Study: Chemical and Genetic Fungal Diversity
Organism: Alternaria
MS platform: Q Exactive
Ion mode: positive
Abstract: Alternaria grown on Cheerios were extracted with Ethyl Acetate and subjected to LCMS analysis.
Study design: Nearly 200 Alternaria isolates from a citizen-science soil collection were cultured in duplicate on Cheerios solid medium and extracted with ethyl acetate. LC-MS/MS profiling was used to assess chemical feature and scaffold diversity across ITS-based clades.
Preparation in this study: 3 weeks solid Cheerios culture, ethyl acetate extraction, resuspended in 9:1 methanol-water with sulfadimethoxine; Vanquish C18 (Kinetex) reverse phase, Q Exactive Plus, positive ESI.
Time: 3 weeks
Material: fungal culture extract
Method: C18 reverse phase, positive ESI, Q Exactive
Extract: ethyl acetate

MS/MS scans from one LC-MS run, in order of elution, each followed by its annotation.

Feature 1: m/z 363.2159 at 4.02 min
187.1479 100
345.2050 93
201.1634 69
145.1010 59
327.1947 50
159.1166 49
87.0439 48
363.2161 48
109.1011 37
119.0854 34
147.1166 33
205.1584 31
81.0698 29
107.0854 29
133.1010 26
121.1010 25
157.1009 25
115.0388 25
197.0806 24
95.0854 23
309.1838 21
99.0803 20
The ion is C21H31O5+.
Peak assignments: 81.0698: C6H9+ | 87.0439: C4H7O2+ | 95.0854: C7H11+ | 99.0803: C6H11O+ | 107.0854: C8H11+ | 109.1011: C8H13+ | 115.0388: C5H7O3+ | 119.0854: C9H11+ | 133.1010: C10H13+ | 145.1010: C11H13+ | 147.1166: C11H15+ | 157.1009: C12H13+ | 159.1166: C12H15+ | 187.1479: C14H19+ loss of C7H12O5 | 197.0806: C10H13O4+ loss of C11H18O | 201.1634: C15H21+ loss of C6H10O5 | 205.1584: C14H21O+ loss of C7H10O4 | 309.1838: C21H25O2+ loss of 3 H2O | 327.1947: C21H27O3+ loss of 2 H2O | 345.2050: C21H29O4+ loss of H2O | 363.2161: C21H31O5+ precursor

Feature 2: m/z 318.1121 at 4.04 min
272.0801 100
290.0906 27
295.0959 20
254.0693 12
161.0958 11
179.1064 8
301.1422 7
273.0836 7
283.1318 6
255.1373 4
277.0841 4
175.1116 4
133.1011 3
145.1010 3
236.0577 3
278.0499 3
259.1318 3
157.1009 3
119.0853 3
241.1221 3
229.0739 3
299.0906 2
Unknown.

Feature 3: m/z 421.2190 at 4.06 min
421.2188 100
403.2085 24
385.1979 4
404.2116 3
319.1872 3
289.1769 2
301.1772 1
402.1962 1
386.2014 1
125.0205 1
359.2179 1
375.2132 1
C21H34NaO7+; most likely C21H34O7 as [M+Na]+. No structure assigned.
Peak assignments: 289.1769: C16H26NaO3+ loss of C5H8O4 | 319.1872: C17H28NaO4+ loss of C4H6O3 | 403.2085: C21H32NaO6+ loss of H2O | 421.2188: C21H34NaO7+ precursor

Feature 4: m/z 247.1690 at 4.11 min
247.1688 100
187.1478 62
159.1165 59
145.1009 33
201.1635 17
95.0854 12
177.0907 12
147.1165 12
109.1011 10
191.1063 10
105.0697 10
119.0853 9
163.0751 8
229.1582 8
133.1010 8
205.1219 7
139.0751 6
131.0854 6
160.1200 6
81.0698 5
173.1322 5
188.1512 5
The ion is C16H23O2+.
Peak assignments: 81.0698: C6H9+ loss of C10H14O2 | 95.0854: C7H11+ loss of C9H12O2 | 105.0697: C8H9+ loss of C8H14O2 | 109.1011: C8H13+ loss of C8H10O2 | 119.0853: C9H11+ loss of C7H12O2 | 131.0854: C10H11+ loss of C6H12O2 | 133.1010: C10H13+ loss of C6H10O2 | 139.0751: C8H11O2+ loss of C8H12 | 145.1009: C11H13+ loss of C5H10O2 | 147.1165: C11H15+ loss of C5H8O2 | 159.1165: C12H15+ loss of C4H8O2 | 163.0751: C10H11O2+ loss of C6H12 | 173.1322: C13H17+ loss of C3H6O2 | 177.0907: C11H13O2+ loss of C5H10 | 187.1478: C14H19+ loss of C2H4O2 | 191.1063: C12H15O2+ loss of C4H8 | 201.1635: C15H21+ loss of CH2O2 | 205.1219: C13H17O2+ loss of C3H6 | 229.1582: C16H21O+ loss of H2O | 247.1688: C16H23O2+ precursor

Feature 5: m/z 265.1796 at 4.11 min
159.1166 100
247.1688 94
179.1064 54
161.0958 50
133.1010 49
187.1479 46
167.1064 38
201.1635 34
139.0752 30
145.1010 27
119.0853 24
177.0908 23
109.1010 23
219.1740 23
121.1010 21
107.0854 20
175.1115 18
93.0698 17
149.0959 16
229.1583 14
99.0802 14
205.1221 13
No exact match. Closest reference: 9a-hydroxy-3,4a,5-trimethyl-5,6,7,8,8a,9-hexahydro-4H-benzo[f][1]benzofuran-2-one, CC1=C2CC3(C)C(C)CCCC3CC2(O)OC1=O ([M+H]+ 251.1642), shifted by +14.0157 (+CH2). Likely C16H24O3, observed as [M+H]+. Treat the relationship as a lead only.
Peak assignments: 93.0698: C7H9+ loss of C9H16O3 | 107.0854: C8H11+ loss of C8H14O3 | 109.1010: C8H13+ loss of C8H12O3 | 119.0853: C9H11+ loss of C7H14O3 | 133.1010: C10H13+ loss of C6H12O3 | 145.1010: C11H13+ loss of C5H12O3 | 149.0959: C10H13O+ loss of C6H12O2 | 159.1166: C12H15+ loss of C4H10O3 | 161.0958: C11H13O+ loss of C5H12O2 | 177.0908: C11H13O2+ loss of C5H12O | 179.1064: C11H15O2+ loss of C5H10O | 187.1479: C14H19+ loss of C2H6O3 | 201.1635: C15H21+ loss of CH2O2 + H2O | 205.1221: C13H17O2+ loss of C3H8O | 219.1740: C15H23O+ loss of CH2O2 | 229.1583: C16H21O+ loss of 2 H2O | 247.1688: C16H23O2+ loss of H2O

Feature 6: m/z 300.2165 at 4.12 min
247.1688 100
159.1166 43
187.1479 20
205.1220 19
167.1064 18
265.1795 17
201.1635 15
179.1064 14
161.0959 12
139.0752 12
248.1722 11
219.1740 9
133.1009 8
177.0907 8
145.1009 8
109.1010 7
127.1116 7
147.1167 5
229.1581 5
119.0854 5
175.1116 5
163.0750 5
C16H30NO4+; most likely C16H26O4 as [M+NH4]+. No structure assigned.
Structure candidates for C16H26O4 [M+NH4]+, most likely first: CC12CCC3C(C)(C)C(O)CC(O)C3(C)C1CC(=O)O2: 11% | CC12CC(O)C3C(C)(C)C(O)CCC3(C)C1CC(=O)O2: 6% | something else: 83%
Peak assignments: 109.1010: C8H13+ loss of C8H17NO4 | 119.0854: C9H11+ loss of C7H19NO4 | 127.1116: C8H15O+ loss of C8H15NO3 | 133.1009: C10H13+ loss of C6H17NO4 | 139.0752: C8H11O2+ loss of C8H19NO2 | 145.1009: C11H13+ loss of C5H17NO4 | 147.1167: C11H15+ loss of C5H15NO4 | 159.1166: C12H15+ loss of C4H15NO4 | 161.0959: C11H13O+ loss of C5H17NO3 | 163.0750: C10H11O2+ loss of C6H19NO2 | 167.1064: C10H15O2+ loss of C6H15NO2 | 187.1479: C14H19+ loss of C2H11NO4 | 201.1635: C15H21+ loss of CH9NO4 | 205.1220: C13H17O2+ loss of C3H13NO2 | 219.1740: C15H23O+ loss of CH7NO3 | 229.1581: C16H21O+ loss of H9NO3 | 247.1688: C16H23O2+ loss of 2 H2O + NH3 | 265.1795: C16H25O3+ loss of H2O + NH3

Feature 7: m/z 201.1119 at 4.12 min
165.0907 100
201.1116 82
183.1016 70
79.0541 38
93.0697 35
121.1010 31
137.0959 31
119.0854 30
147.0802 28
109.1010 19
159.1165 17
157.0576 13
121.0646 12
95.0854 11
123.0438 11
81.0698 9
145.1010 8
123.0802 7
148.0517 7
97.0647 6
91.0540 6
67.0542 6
The ion is C10H17O4+.
Peak assignments: 67.0542: C5H7+ loss of C5H10O4 | 79.0541: C6H7+ loss of C4H10O4 | 81.0698: C6H9+ loss of C4H8O4 | 91.0540: C7H7+ loss of C3H10O4 | 93.0697: C7H9+ loss of C3H8O4 | 95.0854: C7H11+ loss of C3H6O4 | 97.0647: C6H9O+ loss of C4H8O3 | 109.1010: C8H13+ loss of C2H4O4 | 119.0854: C9H11+ loss of CH6O4 | 121.0646: C8H9O+ loss of C2H8O3 | 123.0438: C7H7O2+ loss of C3H10O2 | 123.0802: C8H11O+ loss of C2H6O3 | 137.0959: C9H13O+ loss of CH2O2 + H2O | 147.0802: C10H11O+ loss of 3 H2O | 165.0907: C10H13O2+ loss of 2 H2O | 183.1016: C10H15O3+ loss of H2O | 201.1116: C10H17O4+ precursor

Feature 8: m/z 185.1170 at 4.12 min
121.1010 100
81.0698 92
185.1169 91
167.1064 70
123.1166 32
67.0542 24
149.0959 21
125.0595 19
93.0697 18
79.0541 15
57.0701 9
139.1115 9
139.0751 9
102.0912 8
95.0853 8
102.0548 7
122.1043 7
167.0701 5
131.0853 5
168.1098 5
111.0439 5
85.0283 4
C10H17O3+; most likely C10H16O3 as [M+H]+. No structure assigned.
Peak assignments: 57.0701: C4H9+ loss of C6H8O3 | 67.0542: C5H7+ loss of C5H10O3 | 79.0541: C6H7+ loss of C4H10O3 | 81.0698: C6H9+ loss of C4H8O3 | 85.0283: C4H5O2+ loss of C6H12O | 93.0697: C7H9+ loss of C3H8O3 | 95.0853: C7H11+ loss of C3H6O3 | 111.0439: C6H7O2+ loss of C4H10O | 123.1166: C9H15+ loss of CH2O3 | 125.0595: C7H9O2+ loss of C3H8O | 131.0853: C10H11+ loss of 3 H2O | 139.0751: C8H11O2+ loss of C2H6O | 139.1115: C9H15O+ loss of CH2O2 | 149.0959: C10H13O+ loss of 2 H2O | 167.1064: C10H15O2+ loss of H2O | 185.1169: C10H17O3+ precursor

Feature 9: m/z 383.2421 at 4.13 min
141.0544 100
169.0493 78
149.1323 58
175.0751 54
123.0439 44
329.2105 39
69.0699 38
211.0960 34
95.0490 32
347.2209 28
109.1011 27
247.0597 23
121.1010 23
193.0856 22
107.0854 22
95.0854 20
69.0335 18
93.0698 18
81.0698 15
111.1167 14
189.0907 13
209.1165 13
C21H35O6+; most likely C21H34O6 as [M+H]+. No structure assigned.
Peak assignments: 69.0335: C4H5O+ | 69.0699: C5H9+ | 81.0698: C6H9+ | 93.0698: C7H9+ | 95.0490: C6H7O+ | 95.0854: C7H11+ | 107.0854: C8H11+ | 109.1011: C8H13+ | 111.1167: C8H15+ | 123.0439: C7H7O2+ | 141.0544: C7H9O3+ | 149.1323: C11H17+ | 169.0493: C8H9O4+ | 175.0751: C11H11O2+ | 189.0907: C12H13O2+ loss of C9H22O4 | 193.0856: C11H13O3+ loss of C10H22O3 | 209.1165: C12H17O3+ loss of C9H18O3 | 211.0960: C11H15O4+ loss of C10H20O2 | 329.2105: C21H29O3+ loss of 3 H2O | 347.2209: C21H31O4+ loss of 2 H2O

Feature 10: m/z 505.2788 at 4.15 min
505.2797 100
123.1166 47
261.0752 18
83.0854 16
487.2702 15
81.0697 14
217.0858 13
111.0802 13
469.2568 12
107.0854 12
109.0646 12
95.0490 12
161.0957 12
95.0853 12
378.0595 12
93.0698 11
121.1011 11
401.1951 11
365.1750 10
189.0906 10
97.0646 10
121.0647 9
The ion is C28H41O8+.
Peak assignments: 81.0697: C6H9+ | 83.0854: C6H11+ | 93.0698: C7H9+ | 95.0490: C6H7O+ | 95.0853: C7H11+ | 97.0646: C6H9O+ | 107.0854: C8H11+ | 109.0646: C7H9O+ | 111.0802: C7H11O+ | 121.0647: C8H9O+ | 123.1166: C9H15+ | 161.0957: C11H13O+ | 189.0906: C12H13O2+ | 217.0858: C13H13O3+ | 261.0752: C14H13O5+ | 401.1951: C23H29O6+ loss of C5H12O2 | 469.2568: C28H37O6+ loss of 2 H2O | 505.2797: C28H41O8+ precursor

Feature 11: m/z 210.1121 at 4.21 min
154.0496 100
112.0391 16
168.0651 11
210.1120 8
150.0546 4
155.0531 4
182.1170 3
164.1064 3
C11H16NO3+; most likely C11H15NO3 as [M+H]+. No structure assigned.
Peak assignments: 112.0391: C5H6NO2+ loss of C6H10O | 150.0546: C8H8NO2+ loss of C3H8O | 154.0496: C7H8NO3+ loss of C4H8 | 168.0651: C8H10NO3+ loss of C3H6 | 210.1120: C11H16NO3+ precursor

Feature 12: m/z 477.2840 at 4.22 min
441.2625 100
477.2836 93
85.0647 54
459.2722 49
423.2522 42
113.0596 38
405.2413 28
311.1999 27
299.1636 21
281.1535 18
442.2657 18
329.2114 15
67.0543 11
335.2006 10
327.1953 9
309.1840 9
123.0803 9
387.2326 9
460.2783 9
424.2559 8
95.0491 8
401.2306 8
The ion is C27H41O7+.
Peak assignments: 67.0543: C5H7+ | 85.0647: C5H9O+ | 95.0491: C6H7O+ | 113.0596: C6H9O2+ | 123.0803: C8H11O+ | 299.1636: C19H23O3+ loss of C8H18O4 | 311.1999: C21H27O2+ loss of C6H14O5 | 327.1953: C21H27O3+ loss of C6H14O4 | 329.2114: C21H29O3+ loss of C6H12O4 | 387.2326: C27H31O2+ loss of H10O5 | 401.2306: C24H33O5+ loss of C3H8O2 | 405.2413: C27H33O3+ loss of H8O4 | 423.2522: C27H35O4+ loss of 3 H2O | 441.2625: C27H37O5+ loss of 2 H2O | 459.2722: C27H39O6+ loss of H2O | 477.2836: C27H41O7+ precursor

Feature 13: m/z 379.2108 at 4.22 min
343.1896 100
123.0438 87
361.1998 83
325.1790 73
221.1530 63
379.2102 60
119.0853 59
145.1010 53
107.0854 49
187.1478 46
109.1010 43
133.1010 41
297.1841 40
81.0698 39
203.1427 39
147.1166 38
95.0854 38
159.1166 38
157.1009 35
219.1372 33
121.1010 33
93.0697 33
The ion is C21H31O6+.
Peak assignments: 81.0698: C6H9+ | 93.0697: C7H9+ | 95.0854: C7H11+ | 107.0854: C8H11+ | 109.1010: C8H13+ | 119.0853: C9H11+ | 123.0438: C7H7O2+ | 133.1010: C10H13+ | 145.1010: C11H13+ | 147.1166: C11H15+ | 157.1009: C12H13+ | 159.1166: C12H15+ | 187.1478: C14H19+ loss of C7H12O6 | 203.1427: C14H19O+ loss of C7H12O5 | 219.1372: C14H19O2+ loss of C7H12O4 | 221.1530: C14H21O2+ loss of C7H10O4 | 297.1841: C20H25O2+ loss of CH6O4 | 325.1790: C21H25O3+ loss of 3 H2O | 343.1896: C21H27O4+ loss of 2 H2O | 361.1998: C21H29O5+ loss of H2O | 379.2102: C21H31O6+ precursor

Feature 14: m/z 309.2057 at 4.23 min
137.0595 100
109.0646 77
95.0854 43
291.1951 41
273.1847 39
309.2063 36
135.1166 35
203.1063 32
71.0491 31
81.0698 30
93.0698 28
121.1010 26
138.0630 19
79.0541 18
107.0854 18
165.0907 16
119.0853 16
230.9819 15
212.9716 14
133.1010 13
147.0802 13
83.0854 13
The ion is C18H29O4+.
Peak assignments: 71.0491: C4H7O+ | 79.0541: C6H7+ | 81.0698: C6H9+ | 83.0854: C6H11+ | 93.0698: C7H9+ | 95.0854: C7H11+ | 107.0854: C8H11+ | 109.0646: C7H9O+ | 119.0853: C9H11+ loss of C9H18O4 | 133.1010: C10H13+ loss of C8H16O4 | 135.1166: C10H15+ loss of C8H14O4 | 137.0595: C8H9O2+ loss of C10H20O2 | 147.0802: C10H11O+ loss of C8H18O3 | 165.0907: C10H13O2+ loss of C8H16O2 | 273.1847: C18H25O2+ loss of 2 H2O | 291.1951: C18H27O3+ loss of H2O | 309.2063: C18H29O4+ precursor

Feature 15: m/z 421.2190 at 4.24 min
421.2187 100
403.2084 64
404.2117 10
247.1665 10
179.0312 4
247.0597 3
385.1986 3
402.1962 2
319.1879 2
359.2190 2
C21H34NaO7+; most likely C21H34O7 as [M+Na]+. No structure assigned.
Peak assignments: 179.0312: C7H8NaO4+ | 247.1665: C14H24NaO2+ loss of C7H10O5 | 403.2084: C21H32NaO6+ loss of H2O | 421.2187: C21H34NaO7+ precursor

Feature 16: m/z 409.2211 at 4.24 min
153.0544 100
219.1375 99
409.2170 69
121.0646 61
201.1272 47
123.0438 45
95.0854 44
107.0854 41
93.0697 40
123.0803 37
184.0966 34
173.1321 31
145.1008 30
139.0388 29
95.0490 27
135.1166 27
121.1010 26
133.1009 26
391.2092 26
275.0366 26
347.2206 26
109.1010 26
No confident match or formula.

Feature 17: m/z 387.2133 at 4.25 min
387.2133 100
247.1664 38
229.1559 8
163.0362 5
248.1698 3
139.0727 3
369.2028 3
C21H32NaO5+; most likely C21H32O5 as [M+Na]+. No structure assigned.
Structure candidates for C21H32O5 [M+Na]+, most likely first: Talarolutin B, CC1CC(=O)C2=C(O1)OC1(C)CCC3C(C)(C)C(O)CC(O)C3(C)C1C2: 21% | Tricycloalternarene 6a, CC(CCC(O)C(C)(C)O)C1=CCC2(C)OC3=C(CC12)C(=O)CCC3O: 11% | Tricycloalternarene E, CC(CO)CCCC(C)C1=CCC2(C)OC3=C(CC12O)C(=O)C(O)CC3: 11% | Tricycloalternarene 6b, CC(CCC(O)C(C)(C)O)C1=CCC2(C)OC3=C(CC12)C(=O)C(O)CC3: 8% | something else: 49%
Peak assignments: 139.0727: C6H12NaO2+ | 163.0362: C7H8NaO3+ | 229.1559: C14H22NaO+ loss of C7H10O4 | 247.1664: C14H24NaO2+ loss of C7H8O3 | 369.2028: C21H30NaO4+ loss of H2O | 387.2133: C21H32NaO5+ precursor

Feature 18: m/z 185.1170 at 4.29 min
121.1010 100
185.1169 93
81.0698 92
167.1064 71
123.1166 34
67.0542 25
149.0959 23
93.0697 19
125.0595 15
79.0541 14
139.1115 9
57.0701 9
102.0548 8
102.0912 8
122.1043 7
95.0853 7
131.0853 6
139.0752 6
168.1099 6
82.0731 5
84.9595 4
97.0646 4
C10H17O3+; most likely C10H16O3 as [M+H]+. No structure assigned.
Peak assignments: 57.0701: C4H9+ loss of C6H8O3 | 67.0542: C5H7+ loss of C5H10O3 | 79.0541: C6H7+ loss of C4H10O3 | 81.0698: C6H9+ loss of C4H8O3 | 93.0697: C7H9+ loss of C3H8O3 | 95.0853: C7H11+ loss of C3H6O3 | 97.0646: C6H9O+ loss of C4H8O2 | 123.1166: C9H15+ loss of CH2O3 | 125.0595: C7H9O2+ loss of C3H8O | 131.0853: C10H11+ loss of 3 H2O | 139.0752: C8H11O2+ loss of C2H6O | 139.1115: C9H15O+ loss of CH2O2 | 149.0959: C10H13O+ loss of 2 H2O | 167.1064: C10H15O2+ loss of H2O | 185.1169: C10H17O3+ precursor

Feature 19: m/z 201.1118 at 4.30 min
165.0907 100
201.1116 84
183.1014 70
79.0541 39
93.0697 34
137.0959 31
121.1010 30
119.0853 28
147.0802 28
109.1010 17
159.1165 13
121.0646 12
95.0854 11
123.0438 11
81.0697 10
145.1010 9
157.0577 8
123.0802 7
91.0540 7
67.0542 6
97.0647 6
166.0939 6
The ion is C10H17O4+.
Peak assignments: 67.0542: C5H7+ loss of C5H10O4 | 79.0541: C6H7+ loss of C4H10O4 | 81.0697: C6H9+ loss of C4H8O4 | 91.0540: C7H7+ loss of C3H10O4 | 93.0697: C7H9+ loss of C3H8O4 | 95.0854: C7H11+ loss of C3H6O4 | 97.0647: C6H9O+ loss of C4H8O3 | 109.1010: C8H13+ loss of C2H4O4 | 119.0853: C9H11+ loss of CH6O4 | 121.0646: C8H9O+ loss of C2H8O3 | 123.0438: C7H7O2+ loss of C3H10O2 | 123.0802: C8H11O+ loss of C2H6O3 | 137.0959: C9H13O+ loss of CH2O2 + H2O | 147.0802: C10H11O+ loss of 3 H2O | 165.0907: C10H13O2+ loss of 2 H2O | 183.1014: C10H15O3+ loss of H2O | 201.1116: C10H17O4+ precursor

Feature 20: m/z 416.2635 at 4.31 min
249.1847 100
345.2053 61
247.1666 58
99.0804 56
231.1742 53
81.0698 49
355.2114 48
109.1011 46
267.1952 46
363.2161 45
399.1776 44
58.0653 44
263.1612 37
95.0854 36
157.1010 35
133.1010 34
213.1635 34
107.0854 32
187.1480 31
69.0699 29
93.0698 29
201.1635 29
The ion is C21H38NO7+.
Peak assignments: 69.0699: C5H9+ | 81.0698: C6H9+ | 93.0698: C7H9+ | 95.0854: C7H11+ | 99.0804: C6H11O+ | 107.0854: C8H11+ | 109.1011: C8H13+ | 133.1010: C10H13+ | 157.1010: C12H13+ | 187.1480: C14H19+ | 201.1635: C15H21+ | 213.1635: C16H21+ | 249.1847: C16H25O2+ loss of C5H13NO5 | 267.1952: C16H27O3+ loss of C5H11NO4 | 345.2053: C21H29O4+ loss of H9NO3 | 355.2114: C19H31O6+ loss of C2H7NO | 363.2161: C21H31O5+ loss of 2 H2O + NH3

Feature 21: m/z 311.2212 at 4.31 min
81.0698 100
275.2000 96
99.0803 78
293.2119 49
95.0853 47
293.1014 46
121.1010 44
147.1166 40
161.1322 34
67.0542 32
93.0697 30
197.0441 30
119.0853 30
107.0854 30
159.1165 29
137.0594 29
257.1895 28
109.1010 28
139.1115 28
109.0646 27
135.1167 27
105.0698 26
The ion is C18H31O4+.
Peak assignments: 67.0542: C5H7+ | 81.0698: C6H9+ | 93.0697: C7H9+ | 95.0853: C7H11+ | 99.0803: C6H11O+ | 105.0698: C8H9+ | 107.0854: C8H11+ | 109.0646: C7H9O+ | 109.1010: C8H13+ | 119.0853: C9H11+ loss of C9H20O4 | 135.1167: C10H15+ loss of C8H16O4 | 137.0594: C8H9O2+ loss of C10H22O2 | 139.1115: C9H15O+ loss of C9H16O3 | 147.1166: C11H15+ loss of C7H16O4 | 159.1165: C12H15+ loss of C6H16O4 | 161.1322: C12H17+ loss of C6H14O4 | 257.1895: C18H25O+ loss of 3 H2O | 275.2000: C18H27O2+ loss of 2 H2O

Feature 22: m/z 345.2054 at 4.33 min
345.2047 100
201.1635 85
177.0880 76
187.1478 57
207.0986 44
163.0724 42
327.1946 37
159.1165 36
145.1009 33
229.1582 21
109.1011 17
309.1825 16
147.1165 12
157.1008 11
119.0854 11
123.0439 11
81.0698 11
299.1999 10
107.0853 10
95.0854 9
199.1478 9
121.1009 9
The ion is C21H29O4+.
Peak assignments: 81.0698: C6H9+ | 95.0854: C7H11+ | 107.0853: C8H11+ | 109.1011: C8H13+ | 119.0854: C9H11+ | 123.0439: C7H7O2+ | 145.1009: C11H13+ | 147.1165: C11H15+ loss of C10H14O4 | 157.1008: C12H13+ loss of C9H16O4 | 159.1165: C12H15+ loss of C9H14O4 | 187.1478: C14H19+ loss of C7H10O4 | 199.1478: C15H19+ loss of C6H10O4 | 201.1635: C15H21+ loss of C6H8O4 | 229.1582: C16H21O+ loss of C5H8O3 | 299.1999: C20H27O2+ loss of CH2O2 | 327.1946: C21H27O3+ loss of H2O | 345.2047: C21H29O4+ precursor

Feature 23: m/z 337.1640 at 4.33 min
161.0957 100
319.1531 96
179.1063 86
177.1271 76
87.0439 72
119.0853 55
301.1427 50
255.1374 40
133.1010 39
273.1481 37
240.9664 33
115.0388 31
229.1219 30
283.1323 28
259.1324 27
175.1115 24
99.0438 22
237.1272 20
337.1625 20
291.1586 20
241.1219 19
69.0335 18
The ion is C18H25O6+.
Peak assignments: 69.0335: C4H5O+ | 87.0439: C4H7O2+ | 99.0438: C5H7O2+ | 115.0388: C5H7O3+ | 119.0853: C9H11+ | 133.1010: C10H13+ | 161.0957: C11H13O+ loss of C7H12O5 | 175.1115: C12H15O+ loss of C6H10O5 | 177.1271: C12H17O+ loss of C6H8O5 | 179.1063: C11H15O2+ loss of C7H10O4 | 229.1219: C15H17O2+ loss of C3H8O4 | 237.1272: C17H17O+ loss of CH8O5 | 241.1219: C16H17O2+ loss of C2H8O4 | 255.1374: C17H19O2+ loss of CH6O4 | 259.1324: C16H19O3+ loss of C2H6O3 | 273.1481: C17H21O3+ loss of CH2O2 + H2O | 283.1323: C18H19O3+ loss of 3 H2O | 291.1586: C17H23O4+ loss of CH2O2 | 301.1427: C18H21O4+ loss of 2 H2O | 319.1531: C18H23O5+ loss of H2O | 337.1625: C18H25O6+ precursor

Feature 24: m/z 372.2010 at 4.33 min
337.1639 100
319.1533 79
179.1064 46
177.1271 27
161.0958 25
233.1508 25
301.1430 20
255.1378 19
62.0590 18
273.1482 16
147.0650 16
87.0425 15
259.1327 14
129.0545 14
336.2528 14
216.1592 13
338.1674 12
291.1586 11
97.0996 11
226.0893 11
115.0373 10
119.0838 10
C18H30NO7+; most likely C18H26O7 as [M+NH4]+. No structure assigned.
Peak assignments: 129.0545: C6H9O3+ | 147.0650: C6H11O4+ | 161.0958: C11H13O+ | 177.1271: C12H17O+ loss of C6H13NO6 | 179.1064: C11H15O2+ loss of C7H15NO5 | 216.1592: C11H22NO3+ loss of C7H8O4 | 255.1378: C17H19O2+ loss of CH11NO5 | 259.1327: C16H19O3+ loss of C2H11NO4 | 273.1482: C17H21O3+ loss of CH9NO4 | 291.1586: C17H23O4+ loss of CH7NO3 | 301.1430: C18H21O4+ loss of H9NO3 | 319.1533: C18H23O5+ loss of 2 H2O + NH3 | 337.1639: C18H25O6+ loss of H2O + NH3

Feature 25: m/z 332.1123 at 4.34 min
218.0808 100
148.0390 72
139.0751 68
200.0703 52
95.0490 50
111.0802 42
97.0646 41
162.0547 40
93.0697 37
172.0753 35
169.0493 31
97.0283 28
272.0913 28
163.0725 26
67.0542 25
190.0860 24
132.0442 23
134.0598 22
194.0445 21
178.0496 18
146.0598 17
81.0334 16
The ion is C17H18NO6+.
Peak assignments: 67.0542: C5H7+ | 81.0334: C5H5O+ | 93.0697: C7H9+ | 95.0490: C6H7O+ | 97.0283: C5H5O2+ | 97.0646: C6H9O+ | 111.0802: C7H11O+ | 132.0442: C8H6NO+ | 134.0598: C8H8NO+ loss of C9H10O5 | 139.0751: C8H11O2+ loss of C9H7NO4 | 146.0598: C9H8NO+ loss of C8H10O5 | 148.0390: C8H6NO2+ loss of C9H12O4 | 162.0547: C9H8NO2+ loss of C8H10O4 | 169.0493: C8H9O4+ loss of C9H9NO2 | 172.0753: C11H10NO+ loss of C6H8O5 | 178.0496: C9H8NO3+ loss of C8H10O3 | 190.0860: C11H12NO2+ loss of C6H6O4 | 194.0445: C9H8NO4+ loss of C8H10O2 | 200.0703: C12H10NO2+ loss of C5H8O4 | 218.0808: C12H12NO3+ loss of C5H6O3 | 272.0913: C15H14NO4+ loss of C2H4O2
